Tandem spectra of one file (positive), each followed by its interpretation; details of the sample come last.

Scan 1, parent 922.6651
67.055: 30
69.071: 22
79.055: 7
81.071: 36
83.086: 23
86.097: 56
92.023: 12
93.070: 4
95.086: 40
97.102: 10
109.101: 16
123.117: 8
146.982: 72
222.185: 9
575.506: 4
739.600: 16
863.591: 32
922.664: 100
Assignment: The ion is C54H94NNaO7P+. Another ion of the same compound would help confirm this. (p = 0.91). tR 15.6 min.
Peak assignments: 922.664 = C54H94NNaO7P+ (precursor); 575.506 = C37H67O4+; 222.185 = C14H24NO+; 146.982 = C2H5NaO4P+; 123.117 = C9H15+; 109.101 = C8H13+; 97.102 = C7H13+; 95.086 = C7H11+; 93.070 = C7H9+; 86.097 = C5H12N+; 83.086 = C6H11+; 81.071 = C6H9+; 79.055 = C6H7+; 69.071 = C5H9+; 67.055 = C5H7+

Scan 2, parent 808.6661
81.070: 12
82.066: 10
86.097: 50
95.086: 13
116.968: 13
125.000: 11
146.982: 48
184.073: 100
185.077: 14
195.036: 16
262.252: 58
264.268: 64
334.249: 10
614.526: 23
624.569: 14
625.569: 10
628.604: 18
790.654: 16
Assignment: Lipid: HexCer 42:3;O2 (C48H89NO8, [M+H]+). tR 15.6 min.
Peak assignments: 628.604 = C42H78NO2+; 614.526 = C40H70O4+•; 95.086 = C7H11+; 82.066 = C5H8N+; 81.070 = C6H9+

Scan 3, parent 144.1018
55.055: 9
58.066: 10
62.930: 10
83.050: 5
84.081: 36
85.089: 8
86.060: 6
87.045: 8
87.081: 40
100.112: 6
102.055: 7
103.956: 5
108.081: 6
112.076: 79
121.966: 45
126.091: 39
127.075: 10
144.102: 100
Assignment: The ion is C7H14NO2+. (p = 0.96). tR 15.7 min.
Peak assignments: 144.102 = C7H14NO2+ (precursor); 127.075 = C7H11O2+ (loss of NH3); 126.091 = C7H12NO+ (loss of H2O); 112.076 = C6H10NO+ (loss of CH4O); 108.081 = C7H10N+ (loss of 2 H2O); 102.055 = C4H8NO2+ (loss of C3H6); 100.112 = C6H14N+ (loss of CO2); 87.081 = C5H11O+ (loss of C2H3NO); 87.045 = C4H7O2+ (loss of C3H7N); 86.060 = C4H8NO+ (loss of C3H6O); 84.081 = C5H10N+ (loss of C2H4O2); 83.050 = C5H7O+ (loss of C2H7NO); 58.066 = C3H8N+ (loss of C4H6O2); 55.055 = C4H7+ (loss of C3H7NO2)

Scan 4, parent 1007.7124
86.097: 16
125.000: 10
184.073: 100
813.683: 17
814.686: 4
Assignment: No annotation. tR 15.9 min.

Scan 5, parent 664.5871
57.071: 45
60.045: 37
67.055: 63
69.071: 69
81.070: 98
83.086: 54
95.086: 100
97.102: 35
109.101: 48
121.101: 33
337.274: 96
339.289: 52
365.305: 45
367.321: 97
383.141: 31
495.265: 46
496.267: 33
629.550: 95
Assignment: The ion is C41H78NO5+. Likely class: Glycerolipids. (p = 0.98). tR 16.1 min.
Peak assignments: 367.321 = C23H43O3+; 365.305 = C23H41O3+; 337.274 = C21H37O3+; 121.101 = C9H13+; 109.101 = C8H13+; 97.102 = C7H13+; 95.086 = C7H11+; 83.086 = C6H11+; 81.070 = C6H9+; 69.071 = C5H9+; 67.055 = C5H7+; 57.071 = C4H9+

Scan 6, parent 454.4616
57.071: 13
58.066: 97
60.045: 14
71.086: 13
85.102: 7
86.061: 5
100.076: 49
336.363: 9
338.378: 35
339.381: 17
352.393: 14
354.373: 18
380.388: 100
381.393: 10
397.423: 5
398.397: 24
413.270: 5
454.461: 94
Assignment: The ion is C29H60NO2+. (p = 0.92). tR 16.2 min.
Peak assignments: 454.461 = C29H60NO2+ (precursor); 380.388 = C25H50NO+ (loss of C4H10O); 354.373 = C23H48NO+; 336.363 = C23H46N+; 100.076 = C5H10NO+; 86.061 = C4H8NO+; 85.102 = C6H13+; 71.086 = C5H11+; 60.045 = C2H6NO+; 58.066 = C3H8N+; 57.071 = C4H9+

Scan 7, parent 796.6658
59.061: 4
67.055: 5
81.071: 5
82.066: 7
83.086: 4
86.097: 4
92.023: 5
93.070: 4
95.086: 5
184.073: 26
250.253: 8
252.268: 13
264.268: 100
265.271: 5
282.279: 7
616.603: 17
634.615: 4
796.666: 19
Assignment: Head-group and chain ions give hexosylceramide: HexCer 18:1;O2/23:1, C47H89NO8, [M+H]+. Double-bond positions are not determined. tR 16.2 min.
Peak assignments: 796.666 = C47H90NO8+ (precursor); 616.603 = C41H78NO2+; 282.279 = C18H36NO+; 95.086 = C7H11+; 82.066 = C5H8N+; 81.071 = C6H9+; 67.055 = C5H7+

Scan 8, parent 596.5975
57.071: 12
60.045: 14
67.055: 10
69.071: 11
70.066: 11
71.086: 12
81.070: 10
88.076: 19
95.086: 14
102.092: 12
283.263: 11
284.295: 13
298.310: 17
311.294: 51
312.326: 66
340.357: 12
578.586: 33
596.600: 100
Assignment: Likely formula C38H77NO3 ([M+H]+, ion C38H78NO3+). Likely class: Sphingolipids. (p = 0.96). tR 16.3 min.
Peak assignments: 596.600 = C38H78NO3+ (precursor); 312.326 = C20H42NO+; 284.295 = C18H38NO+; 283.263 = C18H35O2+; 102.092 = C5H12NO+; 95.086 = C7H11+; 88.076 = C4H10NO+; 81.070 = C6H9+; 71.086 = C5H11+; 70.066 = C4H8N+; 69.071 = C5H9+; 67.055 = C5H7+; 60.045 = C2H6NO+; 57.071 = C4H9+

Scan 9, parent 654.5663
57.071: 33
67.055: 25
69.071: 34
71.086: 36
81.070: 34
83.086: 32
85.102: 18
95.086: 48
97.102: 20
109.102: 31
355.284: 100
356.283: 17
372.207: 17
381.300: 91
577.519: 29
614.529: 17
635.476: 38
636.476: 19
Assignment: Likely formula C39H72O6 ([M+NH4]+, ion C39H76NO6+). Likely class: Glycerolipids. (p = 0.97). tR 16.3 min.
Peak assignments: 577.519 = C37H69O4+ (loss of C2H7NO2); 381.300 = C23H41O4+; 355.284 = C21H39O4+; 109.102 = C8H13+; 97.102 = C7H13+; 95.086 = C7H11+; 85.102 = C6H13+; 83.086 = C6H11+; 81.070 = C6H9+; 71.086 = C5H11+; 69.071 = C5H9+; 67.055 = C5H7+; 57.071 = C4H9+

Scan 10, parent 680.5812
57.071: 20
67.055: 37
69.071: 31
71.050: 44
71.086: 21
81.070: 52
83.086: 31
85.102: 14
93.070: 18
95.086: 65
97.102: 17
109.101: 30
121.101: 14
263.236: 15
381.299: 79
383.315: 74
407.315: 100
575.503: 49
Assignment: Likely formula C41H74O6 ([M+NH4]+, ion C41H78NO6+). Likely class: Glycerolipids. (p = 0.98). tR 16.3 min.
Peak assignments: 407.315 = C25H43O4+; 121.101 = C9H13+; 109.101 = C8H13+; 97.102 = C7H13+; 95.086 = C7H11+; 93.070 = C7H9+; 85.102 = C6H13+; 83.086 = C6H11+; 81.070 = C6H9+; 71.086 = C5H11+; 71.050 = C4H7O+; 69.071 = C5H9+; 67.055 = C5H7+; 57.071 = C4H9+

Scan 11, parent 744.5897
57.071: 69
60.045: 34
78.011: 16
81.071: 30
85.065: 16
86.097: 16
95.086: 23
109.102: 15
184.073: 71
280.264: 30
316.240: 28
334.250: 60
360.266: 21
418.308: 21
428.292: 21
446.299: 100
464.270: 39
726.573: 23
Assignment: [M+H]+ of PC O-34:2, C42H82NO7P (rule-based lipid annotation). tR 16.5 min.
Peak assignments: 418.308 = C22H45NO4P+; 360.266 = C19H39NO3P+; 334.250 = C17H37NO3P+; 280.264 = C18H34NO+; 184.073 = C5H15NO4P+; 109.102 = C8H13+; 95.086 = C7H11+; 86.097 = C5H12N+; 85.065 = C5H9O+; 81.071 = C6H9+; 60.045 = C2H6NO+; 57.071 = C4H9+

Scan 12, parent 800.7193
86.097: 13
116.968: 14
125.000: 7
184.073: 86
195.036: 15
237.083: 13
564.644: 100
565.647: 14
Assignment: Not annotated. tR 16.5 min.

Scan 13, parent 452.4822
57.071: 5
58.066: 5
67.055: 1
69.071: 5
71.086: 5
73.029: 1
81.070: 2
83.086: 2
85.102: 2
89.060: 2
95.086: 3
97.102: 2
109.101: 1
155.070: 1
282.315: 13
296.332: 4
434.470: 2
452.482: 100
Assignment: The ion is C30H62NO+. (p = 0.92). tR 16.8 min.
Peak assignments: 452.482 = C30H62NO+ (precursor); 296.332 = C20H42N+; 282.315 = C19H40N+; 109.101 = C8H13+; 97.102 = C7H13+; 95.086 = C7H11+; 85.102 = C6H13+; 83.086 = C6H11+; 81.070 = C6H9+; 71.086 = C5H11+; 69.071 = C5H9+; 67.055 = C5H7+; 58.066 = C3H8N+; 57.071 = C4H9+

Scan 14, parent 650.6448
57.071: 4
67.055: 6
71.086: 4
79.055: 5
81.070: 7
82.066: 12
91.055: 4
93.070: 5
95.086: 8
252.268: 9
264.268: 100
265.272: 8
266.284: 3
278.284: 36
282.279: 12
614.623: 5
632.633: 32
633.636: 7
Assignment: Fragments are those of a ceramide. Mass fits Cer 42:1;O2, C42H83NO3, as [M+H]+. tR 17.0 min.
Peak assignments: 614.623 = C42H80NO+ (loss of 2 H2O); 95.086 = C7H11+; 93.070 = C7H9+; 82.066 = C5H8N+; 81.070 = C6H9+; 79.055 = C6H7+; 71.086 = C5H11+; 67.055 = C5H7+; 57.071 = C4H9+

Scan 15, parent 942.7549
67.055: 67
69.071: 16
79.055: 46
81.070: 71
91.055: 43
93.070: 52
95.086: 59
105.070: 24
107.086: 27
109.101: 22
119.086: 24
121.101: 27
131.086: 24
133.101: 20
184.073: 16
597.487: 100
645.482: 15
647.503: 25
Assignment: Likely formula C61H96O6 ([M+NH4]+, ion C61H100NO6+). Likely class: Glycerolipids. (p = 0.99). tR 17.4 min.
Peak assignments: 597.487 = C39H65O4+; 184.073 = C9H12O4+•; 133.101 = C10H13+; 131.086 = C10H11+; 121.101 = C9H13+; 119.086 = C9H11+; 109.101 = C8H13+; 107.086 = C8H11+; 105.070 = C8H9+; 95.086 = C7H11+; 93.070 = C7H9+; 91.055 = C7H7+; 81.070 = C6H9+; 79.055 = C6H7+; 69.071 = C5H9+; 67.055 = C5H7+

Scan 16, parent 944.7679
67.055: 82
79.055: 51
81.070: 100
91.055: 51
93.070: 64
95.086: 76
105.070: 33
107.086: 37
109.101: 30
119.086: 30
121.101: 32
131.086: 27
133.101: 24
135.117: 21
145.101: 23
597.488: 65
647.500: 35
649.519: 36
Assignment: Likely formula C61H98O6 ([M+NH4]+, ion C61H102NO6+). Likely class: Glycerolipids. (p = 0.97). tR 17.6 min.
Peak assignments: 649.519 = C43H69O4+; 597.488 = C39H65O4+; 145.101 = C11H13+; 135.117 = C10H15+; 133.101 = C10H13+; 131.086 = C10H11+; 121.101 = C9H13+; 119.086 = C9H11+; 109.101 = C8H13+; 107.086 = C8H11+; 105.070 = C8H9+; 95.086 = C7H11+; 93.070 = C7H9+; 91.055 = C7H7+; 81.070 = C6H9+; 79.055 = C6H7+; 67.055 = C5H7+

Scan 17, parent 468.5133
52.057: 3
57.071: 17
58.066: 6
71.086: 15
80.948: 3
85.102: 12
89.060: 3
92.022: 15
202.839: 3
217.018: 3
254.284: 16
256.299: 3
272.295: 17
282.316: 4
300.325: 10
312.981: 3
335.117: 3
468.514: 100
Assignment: The ion is C31H66NO+. (p = 0.99). tR 18.1 min.
Peak assignments: 468.514 = C31H66NO+ (precursor); 282.316 = C19H40N+; 272.295 = C17H38NO+; 254.284 = C17H36N+; 85.102 = C6H13+; 71.086 = C5H11+; 58.066 = C3H8N+; 57.071 = C4H9+

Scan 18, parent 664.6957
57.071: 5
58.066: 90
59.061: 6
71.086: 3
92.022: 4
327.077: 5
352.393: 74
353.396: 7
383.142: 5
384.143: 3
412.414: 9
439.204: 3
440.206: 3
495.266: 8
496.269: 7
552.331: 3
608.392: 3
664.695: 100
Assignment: The ion is C44H90NO2+. (p = 0.93). tR 18.2 min.
Peak assignments: 664.695 = C44H90NO2+ (precursor); 58.066 = C3H8N+; 57.071 = C4H9+

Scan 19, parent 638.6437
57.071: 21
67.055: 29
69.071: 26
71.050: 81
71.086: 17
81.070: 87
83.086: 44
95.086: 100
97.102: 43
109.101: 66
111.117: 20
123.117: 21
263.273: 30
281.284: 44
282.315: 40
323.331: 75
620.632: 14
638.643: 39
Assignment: Formula C41H83NO3 ([M+H]+), rings plus double bonds: 1. No structure assigned. tR 18.4 min.
Peak assignments: 638.643 = C41H84NO3+ (precursor); 323.331 = C22H43O+; 263.273 = C19H35+; 123.117 = C9H15+; 111.117 = C8H15+; 109.101 = C8H13+; 97.102 = C7H13+; 95.086 = C7H11+; 83.086 = C6H11+; 81.070 = C6H9+; 71.086 = C5H11+; 71.050 = C4H7O+; 69.071 = C5H9+; 67.055 = C5H7+; 57.071 = C4H9+

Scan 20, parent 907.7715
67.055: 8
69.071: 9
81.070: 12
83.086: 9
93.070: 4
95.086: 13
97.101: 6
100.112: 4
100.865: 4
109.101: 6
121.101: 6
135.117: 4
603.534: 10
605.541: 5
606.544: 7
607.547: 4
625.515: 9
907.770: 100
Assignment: Likely formula C57H104O6 ([M+Na]+, ion C57H104NaO6+). Likely class: Glycerolipids. (p = 0.94). tR 18.8 min.
Peak assignments: 907.770 = C57H104NaO6+ (precursor); 607.547 = C42H71O2+; 603.534 = C37H72NaO4+; 135.117 = C10H15+; 121.101 = C9H13+; 109.101 = C8H13+; 97.101 = C7H13+; 95.086 = C7H11+; 93.070 = C7H9+; 83.086 = C6H11+; 81.070 = C6H9+; 69.071 = C5H9+; 67.055 = C5H7+

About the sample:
Organism: Homo sapiens
Instrument: Q-Exactive MS
Study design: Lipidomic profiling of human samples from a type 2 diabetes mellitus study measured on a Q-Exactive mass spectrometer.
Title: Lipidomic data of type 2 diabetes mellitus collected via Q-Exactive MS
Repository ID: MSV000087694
